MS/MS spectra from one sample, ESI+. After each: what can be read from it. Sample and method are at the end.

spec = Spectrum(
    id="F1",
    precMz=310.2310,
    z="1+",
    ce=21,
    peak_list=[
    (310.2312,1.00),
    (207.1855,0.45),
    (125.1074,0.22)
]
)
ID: Composition C17H32N3S+; not identified further. Estimated probability 0.93. Retention 18.8 min.
Peak formulas, by exact mass: m/z 125.1074 C7H13N2+; m/z 207.1855 C13H23N2+; m/z 310.2312 C17H32N3S+ precursor

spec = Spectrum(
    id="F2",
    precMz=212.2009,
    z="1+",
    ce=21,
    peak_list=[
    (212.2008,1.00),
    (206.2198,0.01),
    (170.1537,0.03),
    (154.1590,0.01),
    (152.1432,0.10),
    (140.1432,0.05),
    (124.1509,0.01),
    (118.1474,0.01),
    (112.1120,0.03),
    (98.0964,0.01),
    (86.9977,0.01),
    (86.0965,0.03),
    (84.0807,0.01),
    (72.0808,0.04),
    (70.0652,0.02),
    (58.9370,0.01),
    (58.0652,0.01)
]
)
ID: Composition C13H26NO+; not identified further. Estimated probability 0.99. Retention 18.7 min.
Peak formulas, by exact mass: m/z 58.0652 C3H8N+; m/z 70.0652 C4H8N+; m/z 72.0808 C4H10N+; m/z 84.0807 C5H10N+; m/z 86.0965 C5H12N+; m/z 98.0964 C6H12N+; m/z 112.1120 C7H14N+; m/z 140.1432 C9H18N+ loss of C4H8O; m/z 152.1432 C10H18N+ loss of C3H8O; m/z 154.1590 C10H20N+ loss of C3H6O; m/z 170.1537 C10H20NO+ loss of C3H6; m/z 212.2008 C13H26NO+ precursor

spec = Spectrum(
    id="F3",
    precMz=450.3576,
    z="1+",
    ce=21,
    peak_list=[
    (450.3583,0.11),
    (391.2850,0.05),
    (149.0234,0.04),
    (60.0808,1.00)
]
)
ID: Composition C27H48NO4+; not identified further. Estimated probability 0.97. Retention 18.7 min.
Peak formulas, by exact mass: m/z 60.0808 C3H10N+; m/z 391.2850 C24H39O4+ loss of C3H9N; m/z 450.3583 C27H48NO4+ precursor

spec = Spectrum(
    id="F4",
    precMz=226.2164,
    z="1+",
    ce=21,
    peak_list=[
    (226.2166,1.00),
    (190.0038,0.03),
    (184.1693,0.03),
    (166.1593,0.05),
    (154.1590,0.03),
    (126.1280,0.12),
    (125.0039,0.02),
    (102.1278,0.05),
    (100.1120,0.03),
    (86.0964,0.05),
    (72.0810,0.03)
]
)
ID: Tentative composition C14H28NO+. Estimated probability 0.84. Retention 18.8 min.
Peak formulas, by exact mass: m/z 72.0810 C4H10N+; m/z 86.0964 C5H12N+; m/z 100.1120 C6H14N+; m/z 102.1278 C6H16N+; m/z 126.1280 C8H16N+; m/z 154.1590 C10H20N+ loss of C4H8O; m/z 166.1593 C11H20N+ loss of C3H8O; m/z 184.1693 C11H22NO+ loss of C3H6; m/z 226.2166 C14H28NO+ precursor

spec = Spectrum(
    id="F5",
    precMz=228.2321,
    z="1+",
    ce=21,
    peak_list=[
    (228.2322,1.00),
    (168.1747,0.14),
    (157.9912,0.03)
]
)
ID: Composition C14H30NO+; not identified further. Estimated probability 0.95. Retention 18.7 min.
Peak formulas, by exact mass: m/z 168.1747 C11H22N+ loss of C3H8O; m/z 228.2322 C14H30NO+ precursor

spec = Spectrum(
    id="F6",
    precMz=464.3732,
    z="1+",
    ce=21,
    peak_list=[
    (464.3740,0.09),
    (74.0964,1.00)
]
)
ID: Tentative composition C28H50NO4+. Estimated probability 0.78. Retention 18.7 min.
Peak formulas, by exact mass: m/z 74.0964 C4H12N+; m/z 464.3740 C28H50NO4+ precursor

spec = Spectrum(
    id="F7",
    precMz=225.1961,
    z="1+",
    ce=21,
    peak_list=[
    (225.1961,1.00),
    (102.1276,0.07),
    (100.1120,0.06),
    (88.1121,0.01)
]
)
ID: [M+H]+ of C13H24N2O: Dicyclohexylurea, O=C(NC1CCCCC1)NC1CCCCC1. Estimated probability 0.92. Retention 18.8 min.
Ranked candidates for C13H24N2O [M+H]+: Dicyclohexylurea, O=C(NC1CCCCC1)NC1CCCCC1, p=0.92; other, p=0.08
Peak formulas, by exact mass: m/z 88.1121 C5H14N+; m/z 100.1120 C6H14N+; m/z 102.1276 C6H16N+; m/z 225.1961 C13H25N2O+ precursor

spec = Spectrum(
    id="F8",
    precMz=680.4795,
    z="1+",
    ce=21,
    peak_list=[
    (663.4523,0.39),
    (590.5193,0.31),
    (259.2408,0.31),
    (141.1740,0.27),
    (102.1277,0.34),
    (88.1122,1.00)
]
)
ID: Composition C42H67NO4P+; not identified further. This ion alone may not settle the call. Estimated probability 0.93. Retention 18.8 min.
Peak formulas, by exact mass: m/z 663.4523 C42H64O4P+ loss of NH3

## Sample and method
Source: Homo sapiens; human cytomegalovirus
Acquired on: Thermo Orbitrap Exploris 240
Preparation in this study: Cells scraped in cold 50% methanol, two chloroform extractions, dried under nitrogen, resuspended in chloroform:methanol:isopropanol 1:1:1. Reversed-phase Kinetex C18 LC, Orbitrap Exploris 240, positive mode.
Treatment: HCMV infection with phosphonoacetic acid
Dose: 100 ug/mL
Time: 72 hours post infection
Method: positive mode, reversed phase C18
Strain: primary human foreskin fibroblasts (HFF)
Material: cultured primary fibroblast cells
Data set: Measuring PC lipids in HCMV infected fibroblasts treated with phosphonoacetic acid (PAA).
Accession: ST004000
